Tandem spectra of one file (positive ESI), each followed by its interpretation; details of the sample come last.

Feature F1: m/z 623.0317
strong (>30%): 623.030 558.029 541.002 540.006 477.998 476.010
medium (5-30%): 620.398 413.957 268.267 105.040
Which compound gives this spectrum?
Unknown. It comes off at 7.5 min.

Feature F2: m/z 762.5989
strong (>30%): 184.074 [C5H15NO4P+]
medium (5-30%): 715.437 707.501 399.108 360.746 329.199 185.080 [C9H13O4+] 184.102 81.956 45.907
Identity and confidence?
phosphatidylcholine; PC 34:0; C42H84NO8P; [M+H]+. It comes off at 11.9 min.

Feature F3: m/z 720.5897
strong (>30%): 184.075 [C12H10NO+]
medium (5-30%): 720.600 558.955 294.298 234.209 185.080 146.825 125.023 [C6H5O3+] 86.096 [C5H12N+] 51.968
Annotation?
[M+H]+ of PC O-32:0, C40H82NO7P (rule-based lipid annotation). It comes off at 12.1 min.

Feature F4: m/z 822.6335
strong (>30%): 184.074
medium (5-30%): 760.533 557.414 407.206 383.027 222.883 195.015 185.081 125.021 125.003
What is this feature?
Level 3: PC O-40:5 | C48H88NO7P | [M+H]+. It comes off at 7.6 min.

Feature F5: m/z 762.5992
strong (>30%): 184.075
medium (5-30%): 644.511 254.815 226.954 185.087 101.073 97.104 96.082 86.098 [C5H12N+] 53.995
Which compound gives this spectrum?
Fragments are those of a phosphatidylcholine. Mass fits PC 34:0, C42H84NO8P, as [M+H]+. It comes off at 13.1 min.

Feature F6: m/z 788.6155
strong (>30%): 184.074
medium (5-30%): 656.902 606.578 605.551 [C39H73O4+ (C5H14NO4P lost)] 604.533 [C38H70NO4+ (C6H17O4P lost)] 603.541 399.310 [C23H43O5+] 295.267 267.272 185.077
What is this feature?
PC 36:1, C44H86NO8P, [M+H]+; phosphatidylcholine by its class-specific fragments. It comes off at 6.8 min.

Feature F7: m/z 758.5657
strong (>30%): 184.074
medium (5-30%): 756.993 756.538 641.506 [C41H70O3P+ (CH11NO5 lost)] 573.525 [C38H69O3+ (C4H12NO5P lost)] 416.416 258.174 187.141 185.077 86.099
Best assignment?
Lipid: PC 34:2 (C42H80NO8P, [M+H]+). It comes off at 11.3 min.

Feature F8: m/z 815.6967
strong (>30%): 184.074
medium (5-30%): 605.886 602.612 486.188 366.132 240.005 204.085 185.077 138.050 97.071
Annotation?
[M+H]+ of SM 42:1;O2, C47H95N2O6P (rule-based lipid annotation). It comes off at 7.1 min.

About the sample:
MS platform: maXis
This injection: run type: blank
Project: CF Strains ASM Media
Repository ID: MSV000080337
